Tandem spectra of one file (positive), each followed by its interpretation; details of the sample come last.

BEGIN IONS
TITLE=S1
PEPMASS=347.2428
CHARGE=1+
311.2224 19 C18H31O4+ (loss of 2 H2O)
295.0955 20
293.2107 83 C18H29O3+ (loss of 3 H2O)
275.2002 100 C18H27O2+ (loss of H8O4)
257.1902 20 C18H25O+ (loss of H10O5)
221.1535 22
219.1741 23 C15H23O+
207.1385 22
189.1276 26 C13H17O+
173.1321 23 C13H17+
171.1165 23 C13H15+
163.1115 23 C11H15O+
161.1323 29 C12H17+
159.1168 34 C12H15+
147.1166 33 C11H15+
145.1012 24 C11H13+
133.1012 43 C10H13+
131.0856 25 C10H11+
127.0753 45 C7H11O2+
123.0805 56 C8H11O+
121.1011 25 C9H13+
119.0856 36 C9H11+
115.0754 20 C6H11O2+
109.0649 53 C7H9O+
107.0855 34 C8H11+
105.0699 26 C8H9+
99.0805 35 C6H11O+
97.0649 26 C6H9O+
95.0855 47 C7H11+
93.0699 37 C7H9+
91.0543 18 C7H7+
81.0700 49 C6H9+
79.0545 22 C6H7+
71.0494 40 C4H7O+
69.0702 25 C5H9+
67.0546 25 C5H7+
END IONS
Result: C18H35O6+; most likely C18H34O6 as [M+H]+. No structure assigned. Class: Fatty Acyls. Eluted at 3.6 min.

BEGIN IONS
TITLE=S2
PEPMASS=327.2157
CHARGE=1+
327.2141 67 C18H31O5+ (precursor)
292.1987 7
291.1948 100 C18H27O3+ (loss of 2 H2O)
273.1849 31 C18H25O2+ (loss of 3 H2O)
237.1479 7
219.1391 8
217.1577 12
173.1322 7 C13H17+
163.1116 13 C11H15O+
159.1171 8 C12H15+
149.0959 30 C10H13O+
145.1009 15 C11H13+
135.1166 7 C10H15+
123.0807 33 C8H11O+
121.1010 14 C9H13+
121.0646 7 C8H9O+
119.0855 9 C9H11+
109.1014 8 C8H13+
109.0649 21 C7H9O+
107.0853 23 C8H11+
107.0491 16 C7H7O+
105.0700 15 C8H9+
99.0803 17 C6H11O+
97.1011 8 C7H13+
95.0857 24 C7H11+
95.0491 16 C6H7O+
93.0698 26 C7H9+
91.0543 8 C7H7+
81.0701 41 C6H9+
79.0543 8 C6H7+
71.0495 7 C4H7O+
70.0654 8
69.0701 8 C5H9+
67.0545 16 C5H7+
57.0340 13
55.0546 14 C4H7+
END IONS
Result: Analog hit: FA 18:2;O3 | [M+H-H2O]+ | delta +15.9949 | +O. That gives C18H31O5+. The link is tentative. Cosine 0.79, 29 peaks. Eluted at 3.7 min.

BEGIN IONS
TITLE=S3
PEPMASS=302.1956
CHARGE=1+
285.1879 5
285.1225 17
284.7522 4
284.1850 100 C15H26NO4+ (loss of H2O)
275.1391 7
274.0944 6
270.1697 20 C14H24NO4+ (loss of CH4O)
266.1756 55 C15H24NO3+ (loss of 2 H2O)
261.1846 6
257.1276 8
252.1593 46 C14H22NO3+ (loss of CH6O2)
227.1281 30 C12H19O4+ (loss of C3H9NO)
191.1065 21 C12H15O2+
181.1227 21 C11H17O2+
180.1023 36
166.0501 23 C8H8NO3+
163.1120 15 C11H15O+
153.1271 8 C10H17O+
147.1169 6 C11H15+
138.0919 8 C8H12NO+
138.0551 22 C7H8NO2+
135.1176 5 C10H15+
133.1013 6 C10H13+
131.0858 5 C10H11+
121.1011 6 C9H13+
119.0858 6 C9H11+
117.0696 5 C9H9+
111.0439 6 C6H7O2+
109.1012 6 C8H13+
105.0699 4 C8H9+
95.0855 12 C7H11+
84.0811 6 C5H10N+
83.0859 5 C6H11+
81.0702 15 C6H9+
67.0548 5 C5H7+
62.0605 7 C2H8NO+
END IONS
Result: C15H28NO5+; most likely C15H27NO5 as [M+H]+. No structure assigned. Eluted at 3.8 min.

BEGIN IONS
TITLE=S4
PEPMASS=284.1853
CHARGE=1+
284.1850 93 C15H26NO4+ (precursor)
270.0503 4
266.1747 100 C15H24NO3+ (loss of H2O)
260.9317 3
253.1634 4
252.1593 64 C14H22NO3+ (loss of CH4O)
238.1784 3
234.1487 11 C14H20NO2+ (loss of CH6O2)
224.1666 3
206.1544 4 C13H20NO+ (loss of C2H6O3)
147.1177 2
138.0915 4
136.0756 2
127.0388 3
125.0835 4
124.0757 3
121.1020 4
121.0652 3
111.0806 3
110.0716 3
110.0600 5 C6H8NO+
109.1013 2
107.0857 3
105.0701 2
97.0640 2
95.0854 4 C7H11+
94.0650 4
93.0701 3
84.0809 5 C5H10N+
83.0857 3
81.0701 12 C6H9+
79.0545 4
72.0811 3
69.0704 3
67.0547 5 C5H7+
56.9963 2
END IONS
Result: Ion formula C15H26NO4+; adduct and structure open. Eluted at 3.8 min.

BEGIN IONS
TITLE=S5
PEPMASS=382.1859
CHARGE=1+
382.1856 7 C19H28NO7+ (precursor)
365.1597 45 C19H25O7+ (loss of NH3)
347.1497 61 C19H23O6+ (loss of H2O + NH3)
319.1537 41 C18H23O5+ (loss of CH5NO2)
302.1450 6
301.1425 92 C18H21O4+ (loss of CH7NO3)
298.8470 4
292.1234 6
291.1226 87 C16H19O5+ (loss of C3H9NO2)
274.1527 6
273.1485 100 C17H21O3+
273.1121 57 C16H17O4+
255.1372 6 C17H19O2+
247.1347 5
245.1173 82 C15H17O3+
227.1425 8 C16H19O+
227.1064 9
201.0917 7 C13H13O2+
199.1116 6 C14H15O+
199.0747 4
185.1329 8 C14H17+
170.0827 4
166.1146 5
147.1173 7 C11H15+
133.1010 6 C10H13+
107.0853 7 C8H11+
95.0857 5 C7H11+
95.0364 4
84.0810 19
83.0853 4 C6H11+
81.0703 7 C6H9+
74.0716 5
70.0656 8
69.0701 7 C5H9+
59.0496 6 C3H7O+
57.0341 4 C3H5O+
END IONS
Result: Ion formula C19H28NO7+; adduct and structure open. Eluted at 3.9 min.

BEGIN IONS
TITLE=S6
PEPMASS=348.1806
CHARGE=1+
330.2101 3
329.2103 2
301.1441 3
295.2265 2
285.1844 2
282.1196 13
281.1169 100 C18H17O3+ (loss of CH9NO2)
274.1513 2
273.1483 8 C17H21O3+ (loss of C2H5NO2)
263.1056 9 C18H15O2+ (loss of CH11NO3)
255.1386 2
245.1177 8 C15H17O3+
239.1065 3
229.1230 2
219.1018 2
187.0758 15 C12H11O2+
161.0603 3
159.1167 2
159.0810 2
147.1168 3
145.0651 7 C10H9O+
135.1160 3
133.1009 2
133.0648 52 C9H9O+
131.0860 2
121.1015 2
109.1013 6 C8H13+
107.0859 2
107.0491 26 C7H7O+
105.0699 2
95.0855 3
93.0701 7 C7H9+
91.0545 2
81.0700 5 C6H9+
67.0547 6 C5H7+
55.0549 2
END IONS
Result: C19H26NO5+; most likely C19H22O5 as [M+NH4]+. No structure assigned. Eluted at 3.9 min.

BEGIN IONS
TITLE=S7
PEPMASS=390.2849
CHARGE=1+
390.2876 14 C20H40NO6+ (precursor)
276.1800 7 C13H26NO5+
204.1595 8 C10H22NO3+
149.0235 6 C8H5O3+
105.0744 2
104.0706 100 C4H10NO2+
86.0601 21 C4H8NO+
END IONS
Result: The ion is best explained as C20H40NO6+. Eluted at 3.9 min.

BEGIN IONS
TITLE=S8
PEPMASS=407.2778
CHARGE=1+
389.2691 66 C24H37O4+ (loss of H2O)
371.2595 52 C24H35O3+ (loss of 2 H2O)
353.2476 100 C24H33O2+ (loss of 3 H2O)
311.2365 28 C22H31O+ (loss of C2H8O4)
293.2257 24 C22H29+
283.2413 18 C21H31+
271.2069 21 C19H27O+
255.2104 31 C19H27+
253.1949 25
201.1641 47 C15H21+
199.1488 23 C15H19+
187.1480 11 C14H19+
185.1327 28 C14H17+
179.1066 92 C11H15O2+
173.1326 24 C13H17+
171.1169 19 C13H15+
169.0860 24 C9H13O3+
167.1066 51 C10H15O2+
161.1327 23 C12H17+
161.0960 17 C11H13O+
159.1167 54 C12H15+
157.1018 27 C12H13+
147.1173 30 C11H15+
145.1011 35 C11H13+
135.1171 20 C10H15+
133.1010 64 C10H13+
131.0858 23 C10H11+
121.1014 31 C9H13+
119.0854 36 C9H11+
109.1012 31 C8H13+
107.0856 42 C8H11+
105.0699 44 C8H9+
96.0444 26
95.0853 33 C7H11+
93.0701 25 C7H9+
81.0700 32 C6H9+
END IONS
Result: C24H39O5+; most likely C24H38O5 as [M+H]+. No structure assigned. Class: Steroids and steroid derivatives. Eluted at 3.9 min.

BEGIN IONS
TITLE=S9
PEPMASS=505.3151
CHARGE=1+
505.3160 10 C29H45O7+ (precursor)
469.2921 21
447.3504 9
423.2886 22 C28H39O3+ (loss of CH6O4)
405.2777 9 C28H37O2+
231.1388 18 C15H19O2+
219.1385 9 C14H19O2+
215.1431 10 C15H19O+
201.1631 20 C15H21+
199.1476 37 C15H19+
191.1432 81 C13H19O+
189.1269 23 C13H17O+
187.1478 55 C14H19+
187.1106 8
185.1324 33 C14H17+
175.1476 37 C13H19+
175.1119 10 C12H15O+
173.1324 100 C13H17+
171.1172 21 C13H15+
163.1482 19 C12H19+
161.1319 30 C12H17+
159.1175 38 C12H15+
157.1011 23 C12H13+
147.1166 22 C11H15+
145.1014 37 C11H13+
133.1012 23 C10H13+
131.0854 21 C10H11+
121.1011 19 C9H13+
119.0856 38 C9H11+
110.0711 18
109.1012 23 C8H13+
107.0855 25 C8H11+
105.0698 27 C8H9+
95.0856 31 C7H11+
93.0697 11 C7H9+
81.0700 21 C6H9+
END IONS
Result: C29H45O7+; most likely C29H44O7 as [M+H]+. No structure assigned. Eluted at 4.0 min.

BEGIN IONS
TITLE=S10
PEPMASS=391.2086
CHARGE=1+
391.2097 90 C20H32NaO6+ (precursor)
373.1966 8 C20H30NaO5+ (loss of H2O)
372.2632 3
355.2630 14
354.2515 4
293.2105 2
241.1950 3
204.2628 2
187.1115 2
167.0338 15 C8H7O4+
161.1337 3
159.1163 3
150.0257 2
149.1322 2
149.0234 100 C8H5O3+
147.1165 7 C11H15+
145.1008 3
137.0960 3
135.1166 3
133.1008 3
131.0853 3
121.1010 3
111.0804 2
109.1011 3
107.0853 9 C8H11+
104.0706 8
95.0854 7 C7H11+
93.0699 4 C7H9+
86.0964 8
86.0602 3
84.0805 2
81.0700 8 C6H9+
79.0545 3
71.0858 15 C5H11+
69.0702 3
57.0703 10 C4H9+
END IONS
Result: C20H32NaO6+; most likely C20H32O6 as [M+Na]+. No structure assigned. Eluted at 4.0 min.

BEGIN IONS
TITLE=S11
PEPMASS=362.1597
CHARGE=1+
344.2229 2
328.1250 2
327.1222 16 C19H19O5+ (loss of H2O + NH3)
313.1056 2
296.0992 11
295.0959 100 C18H15O4+ (loss of CH9NO2)
277.0853 3
267.1017 13 C17H15O3+ (loss of C2H9NO3)
253.0857 19 C16H13O3+
249.0900 5 C17H13O2+
225.0913 9 C15H13O2+
95.0853 2
81.0699 3
END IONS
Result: C19H24NO6+; most likely C19H20O6 as [M+NH4]+. No structure assigned. Eluted at 4.0 min.

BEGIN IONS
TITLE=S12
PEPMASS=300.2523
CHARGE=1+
300.2527 100 C17H34NO3+ (precursor)
282.2421 53 C17H32NO2+ (loss of H2O)
261.3038 4
254.2106 4 C15H28NO2+ (loss of C2H6O)
194.9912 3
136.0273 3
133.1010 4 C10H13+
116.0706 4 C5H10NO2+
114.0661 3
111.0802 3 C7H11O+
110.0714 3
109.1011 5 C8H13+
95.0856 12 C7H11+
93.0694 5 C7H9+
89.0598 6
83.0855 3 C6H11+
81.0700 7 C6H9+
70.0653 13 C4H8N+
69.0699 3 C5H9+
67.0543 5 C5H7+
58.0656 3 C3H8N+
56.9652 3
55.0547 3 C4H7+
END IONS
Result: Ion formula C17H34NO3+; adduct and structure open. Eluted at 4.0 min.

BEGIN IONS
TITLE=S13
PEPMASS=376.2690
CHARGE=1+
345.0635 22
323.2213 100 C19H31O4+ (loss of 2 H2O + NH3)
305.2090 27
291.1949 76 C18H27O3+ (loss of CH11NO3)
281.1004 86
273.1836 47 C18H25O2+
225.1474 27
193.1221 52 C12H17O2+
175.1113 24 C12H15O+
173.1178 33 C9H17O3+
165.1273 46 C11H17O+
163.1124 24 C11H15O+
147.1169 50 C11H15+
145.1009 23 C11H13+
137.0958 42 C9H13O+
135.1164 23 C10H15+
133.1011 23 C10H13+
131.0854 31 C10H11+
125.0960 43 C8H13O+
123.0802 31 C8H11O+
121.1011 38 C9H13+
119.0857 30 C9H11+
111.0804 25 C7H11O+
109.1014 32 C8H13+
109.0647 27 C7H9O+
107.0854 38 C8H11+
105.0699 26 C8H9+
97.0647 23 C6H9O+
95.0854 31 C7H11+
95.0491 41 C6H7O+
93.0698 31 C7H9+
83.0854 20 C6H11+
81.0700 76 C6H9+
79.0545 25 C6H7+
69.0702 28 C5H9+
67.0545 30 C5H7+
END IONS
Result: C19H38NO6+; most likely C19H34O6 as [M+NH4]+. No structure assigned. Eluted at 4.1 min.

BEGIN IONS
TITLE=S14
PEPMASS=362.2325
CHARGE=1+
362.2332 100 C21H32NO4+ (precursor)
345.2411 5
344.2234 12 C21H30NO3+ (loss of H2O)
309.2426 4
291.2303 5 C19H31O2+ (loss of C2HNO2)
277.2157 17 C18H29O2+ (loss of C3H3NO2)
262.1793 11 C16H24NO2+
253.1952 4 C19H25+
230.1539 31 C15H20NO+
161.1321 5 C12H17+
159.1170 10 C12H15+
149.1324 12 C11H17+
149.0966 4 C10H13O+
147.1168 12 C11H15+
145.1011 6 C11H13+
135.1169 18 C10H15+
133.1011 14 C10H13+
131.0853 4 C10H11+
125.0960 10 C8H13O+
121.1011 13 C9H13+
119.0855 12 C9H11+
111.0805 4 C7H11O+
109.1009 10 C8H13+
107.0853 6 C8H11+
105.0701 4 C8H9+
97.0648 5 C6H9O+
95.0857 17 C7H11+
93.0700 18 C7H9+
84.0807 4 C5H10N+
83.0855 5 C6H11+
83.0491 4 C5H7O+
81.0701 20 C6H9+
69.0702 10 C5H9+
67.0546 5 C5H7+
57.0704 6 C4H9+
55.0547 6 C4H7+
END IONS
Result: C21H32NO4+; most likely C21H31NO4 as [M+H]+. No structure assigned. Eluted at 4.1 min.

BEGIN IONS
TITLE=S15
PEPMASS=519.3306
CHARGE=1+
483.3097 19 C30H43O5+ (loss of 2 H2O)
465.3019 34 C30H41O4+ (loss of 3 H2O)
447.2889 21
437.3063 25 C29H41O3+ (loss of CH6O4)
419.2943 20 C29H39O2+
229.1584 30 C16H21O+
219.1382 41 C14H19O2+
215.1439 28 C15H19O+
201.1641 28 C15H21+
201.1273 24 C14H17O+
199.1481 30 C15H19+
191.1430 56 C13H19O+
189.1274 59 C13H17O+
187.1478 41 C14H19+
185.1324 44 C14H17+
175.1482 82 C13H19+
173.1325 100 C13H17+
171.1166 53 C13H15+
161.1319 28 C12H17+
161.0960 44 C11H13O+
159.1169 60 C12H15+
157.1010 37 C12H13+
147.1168 33 C11H15+
145.1011 66 C11H13+
135.1169 30 C10H15+
133.1012 43 C10H13+
131.0855 29 C10H11+
121.1011 29 C9H13+
119.0854 59 C9H11+
114.0663 19
109.1013 21
107.0855 32 C8H11+
105.0699 52 C8H9+
95.0855 44 C7H11+
93.0699 20 C7H9+
81.0700 26
END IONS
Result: Level 3: related to the [M+H]+ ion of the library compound, CC1CCC2(C(=O)O)CCC3(C)C(=CCC4C5(C)C(O)C(O)C(O)C(C)(C)C5CCC43C)C2C1(C)O, with +O -H2 (+13.9793 Da). Likely C30H46O7, observed as [M+H]+. The formula is firmer than the structure. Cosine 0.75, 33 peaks. Eluted at 4.1 min.

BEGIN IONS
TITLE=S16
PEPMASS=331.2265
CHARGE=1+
295.2281 21
277.2157 67 C18H29O2+ (loss of C3H2O)
259.2051 23 C18H27O+ (loss of C3H4O2)
241.1952 9 C18H25+ (loss of C3H6O3)
203.1280 10
185.1171 10 C10H17O3+
161.1325 13 C12H17+
159.1163 14 C12H15+
149.1325 22 C11H17+
149.0599 12 C9H9O2+
147.1167 17 C11H15+
145.1012 13 C11H13+
139.1119 21 C9H15O+
135.1167 69 C10H15+
133.1010 20 C10H13+
131.0855 10 C10H11+
125.0963 14 C8H13O+
121.1012 100 C9H13+
119.0854 16 C9H11+
109.1012 38 C8H13+
107.0855 40 C8H11+
105.0698 13 C8H9+
99.0804 26 C6H11O+
97.1013 17 C7H13+
97.0647 12 C6H9O+
95.0855 67 C7H11+
93.0699 54 C7H9+
91.0542 13 C7H7+
85.0648 21 C5H9O+
83.0859 15 C6H11+
81.0700 73 C6H9+
79.0544 24 C6H7+
71.0494 23 C4H7O+
69.0702 28 C5H9+
67.0546 48 C5H7+
55.0546 11 C4H7+
END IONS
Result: Ion formula C21H31O3+; adduct and structure open. Eluted at 4.2 min.

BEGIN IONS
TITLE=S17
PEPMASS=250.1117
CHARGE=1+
250.1118 55 C11H16N5S+ (precursor)
194.0495 15 C7H8N5S+ (loss of C4H8)
183.0521 3
182.0495 100 C6H8N5S+ (loss of C5H8)
134.0457 3
69.0701 14 C5H9+
END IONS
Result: Ion formula C11H16N5S+; adduct and structure open. Eluted at 4.2 min.

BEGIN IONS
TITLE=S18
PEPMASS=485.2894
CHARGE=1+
395.2935 32 C27H39O2+ (loss of C2H2O4)
393.2791 61 C27H37O2+ (loss of C2H4O4)
375.2690 22 C27H35O+
245.1533 21 C16H21O2+
231.1382 33 C15H19O2+
221.1538 34 C14H21O2+
219.1378 22 C14H19O2+
203.1437 40 C14H19O+
199.1479 22 C15H19+
197.1317 12 C15H17+
189.1630 11 C14H21+
187.1480 40 C14H19+
185.1320 42 C14H17+
177.1276 11 C12H17O+
175.1486 46 C13H19+
173.1324 100 C13H17+
171.1174 49 C13H15+
169.1008 11 C13H13+
161.1328 58 C12H17+
159.1169 68 C12H15+
157.1014 38 C12H13+
147.1167 30 C11H15+
145.1011 51 C11H13+
140.0680 49
135.1169 13 C10H15+
135.0805 77 C9H11O+
133.1014 43 C10H13+
131.0857 20 C10H11+
123.1170 25 C9H15+
121.1011 50 C9H13+
119.0857 61 C9H11+
109.1012 26 C8H13+
107.0854 32 C8H11+
105.0701 38 C8H9+
95.0856 41 C7H11+
81.0702 29 C6H9+
END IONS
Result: Ion formula C29H41O6+; adduct and structure open. Eluted at 4.3 min.

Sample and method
Species: Mus musculus
Acquired on: Q Exactive
Preparation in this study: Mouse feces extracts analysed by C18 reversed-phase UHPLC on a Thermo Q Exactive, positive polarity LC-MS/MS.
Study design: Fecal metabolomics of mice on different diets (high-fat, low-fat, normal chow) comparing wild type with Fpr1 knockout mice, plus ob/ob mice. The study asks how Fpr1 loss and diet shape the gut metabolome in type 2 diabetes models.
Genotype: Fpr1 knockout
Medium: normal chow diet
Material: feces
Study: SEED - Fpr1
Accession: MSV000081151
